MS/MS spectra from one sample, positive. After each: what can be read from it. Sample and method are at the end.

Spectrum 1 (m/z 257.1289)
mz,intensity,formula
84.0810,151,C5H10N+
112.0758,999,C6H10NO+
130.0653,66,C9H8N+
140.0708,753,C7H10NO2+
229.1338,54,C14H17N2O+ (loss of CO)
257.1290,43,C15H17N2O2+ (precursor)
Result: Composition C15H17N2O2+; not identified further. It comes off at 214 s.

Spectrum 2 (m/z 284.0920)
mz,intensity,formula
171.0807,72,C12H11O+
181.0648,70,C13H9O+
199.0756,91,C13H11O2+ (loss of C3H3NO2)
208.0758,25,C14H10NO+ (loss of C2H4O3)
209.0596,52,C14H9O2+ (loss of C2H5NO2)
224.0712,62,C14H10NO2+ (loss of C2H4O2)
226.0628,137,C14H10O3+•
227.0707,411,C14H11O3+ (loss of C2H3NO)
241.0866,240,C15H13O3+ (loss of HNCO)
252.0659,240,C15H10NO3+ (loss of CH4O)
255.0656,378,C15H11O4+ (loss of CH3N)
256.0970,109,C15H14NO3+ (loss of CO)
266.0824,40,C16H12NO3+ (loss of H2O)
284.0920,999,C16H14NO4+ (precursor)
Result: Composition C16H14NO4+; not identified further. It comes off at 214 s.

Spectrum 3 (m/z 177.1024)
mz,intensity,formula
93.0700,42,C7H9+ (loss of C3H4N2O)
94.0288,19,C5H4NO+ (loss of C5H9N)
107.0854,55,C8H11+ (loss of C2H2N2O)
110.0603,235,C6H8NO+ (loss of C4H5N)
117.0700,32,C9H9+ (loss of CH4N2O)
119.0858,24,C9H11+ (loss of CH2N2O)
121.1014,28,C9H13+ (loss of CN2O)
131.0858,26,
135.0806,37,C9H11O+ (loss of CH2N2)
135.1171,36,
149.0711,22,C8H9N2O+ (loss of C2H4)
149.0963,23,
159.1167,58,
177.1026,999,C10H13N2O+ (precursor)
Result: Composition C10H13N2O+; not identified further. It comes off at 219 s.
Possible structures for C10H12N2O [M+H]+ (probability): 1,8-diazatricyclo[7.3.0.02,6]dodeca-2(6),8-dien-7-one, O=c1nc2n(c3c1CCC3)CCC2 0.07; 1,8-diazatricyclo[7.3.0.03,7]dodeca-3(7),8-dien-2-one, O=c1c2c(nc3n1CCC3)CCC2 0.03; 2,4-dicyclopropyl-1H-pyrimidin-6-one, O=c1cc(C2CC2)nc(C2CC2)[nH]1 0.03; none of these 0.87

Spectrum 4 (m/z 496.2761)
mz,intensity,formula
70.0656,81,C4H8N+
84.0446,153,C4H6NO+
89.0597,26,
96.0445,202,C5H6NO+
109.0286,24,
126.0552,773,C6H8NO2+
140.0685,33,
144.0657,999,C6H10NO3+
193.0792,26,
238.1810,42,C14H24NO2+
250.1803,256,C15H24NO2+
280.1905,73,
298.2022,307,C16H28NO4+
316.2121,231,C16H30NO5+
Result: C22H42NO11+; most likely C22H41NO11 as [M+H]+. No structure assigned. Class: Organooxygen compounds. It comes off at 219 s.

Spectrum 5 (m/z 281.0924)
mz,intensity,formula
57.0341,12,C3H5O+
78.0625,10,
135.0808,23,
210.0555,15,C13H8NO2+ (loss of C3H5NO)
224.0716,17,C14H10NO2+ (loss of C2H3NO)
235.0518,42,
235.0873,32,C15H11N2O+ (loss of CH2O2)
236.0706,54,C15H10NO2+ (loss of CH3NO)
238.0506,10,C14H8NO3+ (loss of C2H5N)
238.0874,34,C15H12NO2+ (loss of HNCO)
252.0662,181,C15H10NO3+ (loss of CH3N)
253.0981,32,C15H13N2O2+ (loss of CO)
263.0827,130,C16H11N2O2+ (loss of H2O)
281.0931,999,C16H13N2O3+ (precursor)
Result: C16H13N2O3+; most likely C16H12N2O3 as [M+H]+. No structure assigned. It comes off at 220 s.

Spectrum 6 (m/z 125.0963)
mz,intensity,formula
55.0184,111,C3H3O+ (loss of C5H10)
55.0548,621,C4H7+ (loss of C4H6O)
57.0340,23,
67.0547,92,C5H7+ (loss of C3H6O)
69.0339,64,C4H5O+ (loss of C4H8)
69.0703,151,C5H9+ (loss of C3H4O)
79.0546,143,C6H7+ (loss of C2H6O)
81.0702,225,C6H9+ (loss of C2H4O)
83.0494,95,C5H7O+ (loss of C3H6)
83.0858,74,C6H11+ (loss of C2H2O)
91.0544,32,C7H7+ (loss of CH6O)
97.1014,247,C7H13+ (loss of CO)
107.0857,178,C8H11+ (loss of H2O)
125.0963,999,C8H13O+ (precursor)
Result: Composition C8H13O+; not identified further. It comes off at 220 s.

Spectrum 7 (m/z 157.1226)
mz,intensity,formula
55.0548,437,C4H7+
56.9653,55,
67.0548,37,
69.0339,76,C4H5O+ (loss of C5H12O)
69.0703,88,C5H9+ (loss of C4H8O2)
79.0546,40,C6H7+ (loss of C3H10O2)
81.0701,73,C6H9+ (loss of C3H8O2)
83.0858,543,C6H11+ (loss of C3H6O2)
97.1014,999,C7H13+ (loss of C2H4O2)
107.0857,120,C8H11+ (loss of CH6O2)
115.9643,93,
125.0963,466,C8H13O+ (loss of CH4O)
133.9745,53,
157.1220,63,C9H17O2+ (precursor)
Result: Composition C9H17O2+; not identified further. May be an in-source fragment. It comes off at 221 s.

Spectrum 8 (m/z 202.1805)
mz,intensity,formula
57.0704,26,
69.0703,141,C5H9+
83.0858,88,C6H11+
142.1594,999,C9H20N+ (loss of C2H4O2)
149.1327,25,
202.1805,169,C11H24NO2+ (precursor)
Result: C11H24NO2+; most likely C11H23NO2 as [M+H]+. No structure assigned. It comes off at 223 s.

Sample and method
Source given for the study: Bacteria
Acquired on: Q Exactive
Run details: strain: JB182; treatment: iron added
Data set: Cheese culture extracts 20190516
